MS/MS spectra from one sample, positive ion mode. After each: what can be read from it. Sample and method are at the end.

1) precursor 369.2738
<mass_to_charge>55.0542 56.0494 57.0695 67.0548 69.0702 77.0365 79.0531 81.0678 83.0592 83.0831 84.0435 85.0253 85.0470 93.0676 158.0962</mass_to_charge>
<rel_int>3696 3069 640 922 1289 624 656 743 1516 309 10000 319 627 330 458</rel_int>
<annotation>"C4H7+" "C3H6N+" "C4H9+" "C5H7+" "C5H9+" "" "C6H7+" "" "C4H7N2+" "" "C4H6NO+" "" "" "" "C11H12N+"</annotation>
-> Likely formula C20H36N2O4 ([M+H]+, ion C20H37N2O4+). Estimated probability 0.92. It comes off at 2.2 min.

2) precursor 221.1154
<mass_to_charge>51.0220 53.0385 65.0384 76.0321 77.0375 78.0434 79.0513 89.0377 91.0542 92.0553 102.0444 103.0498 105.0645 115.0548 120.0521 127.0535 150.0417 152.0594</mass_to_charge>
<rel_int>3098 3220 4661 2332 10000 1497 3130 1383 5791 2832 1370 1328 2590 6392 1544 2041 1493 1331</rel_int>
<annotation>"C4H3+ (C9H14O3 lost)" "C4H5+ (C9H12O3 lost)" "C5H5+ (C8H12O3 lost)" "" "C6H5+ (C7H12O3 lost)" "" "" "C7H5+ (C6H12O3 lost)" "C7H7+ (C6H10O3 lost)" "" "" "" "" "C9H7+ (C4H10O3 lost)" "" "C10H7+ (C3H10O3 lost)" "" ""</annotation>
-> Likely formula C13H16O3 ([M+H]+, ion C13H17O3+). Estimated probability 0.92. It comes off at 2.5 min.

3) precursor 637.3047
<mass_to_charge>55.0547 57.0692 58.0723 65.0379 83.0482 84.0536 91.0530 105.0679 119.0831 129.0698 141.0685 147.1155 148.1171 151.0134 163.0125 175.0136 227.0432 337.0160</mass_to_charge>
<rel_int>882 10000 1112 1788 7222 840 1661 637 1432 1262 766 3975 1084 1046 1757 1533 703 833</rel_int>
<annotation>"C4H7+" "C4H9+" "" "C5H5+" "C5H7O+" "" "" "" "" "C10H9+" "" "" "" "" "" "" "" ""</annotation>
-> C23H46N6NaO13+ fits the precursor and fragments; [M+Na]+ of C23H46N6O13. Structure not assigned. It comes off at 2.9 min.

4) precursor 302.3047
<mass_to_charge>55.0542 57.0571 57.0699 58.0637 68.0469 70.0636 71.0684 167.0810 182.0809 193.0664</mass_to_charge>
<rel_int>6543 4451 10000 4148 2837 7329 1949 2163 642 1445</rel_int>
<annotation>"C4H7+" "" "C4H9+" "C3H8N+" "" "C4H8N+" "" "" "" ""</annotation>
-> Ion formula C18H40NO2+; adduct and structure open. Estimated probability 1.00. It comes off at 2.2 min.
Candidates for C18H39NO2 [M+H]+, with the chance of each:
- 2,2'-(Tetradecylimino)diethanol, CCCCCCCCCCCCCCN(CCO)CCO 0.35
- none of these 0.65

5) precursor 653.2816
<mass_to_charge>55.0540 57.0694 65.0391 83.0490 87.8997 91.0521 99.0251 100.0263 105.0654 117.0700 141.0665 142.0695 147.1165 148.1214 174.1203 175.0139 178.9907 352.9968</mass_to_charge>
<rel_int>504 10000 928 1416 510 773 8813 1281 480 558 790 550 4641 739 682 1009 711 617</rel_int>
<annotation>"C4H7+" "C4H9+" "" "C5H7O+" "" "" "" "" "C3H9N2O2+" "" "" "" "" "" "" "" "" ""</annotation>
-> Level 4: C36H39F3N2O6 | [M+H]+. It comes off at 3.0 min.

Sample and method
Source: Antarctic bacteria
Mass spectrometer: Agilent QTOF
Preparation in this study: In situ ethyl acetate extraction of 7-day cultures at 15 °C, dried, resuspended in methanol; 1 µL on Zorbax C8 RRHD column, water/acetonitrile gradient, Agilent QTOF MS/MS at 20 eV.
This injection: treatment: lipopolysaccharide (LPS); medium: IMA
Title: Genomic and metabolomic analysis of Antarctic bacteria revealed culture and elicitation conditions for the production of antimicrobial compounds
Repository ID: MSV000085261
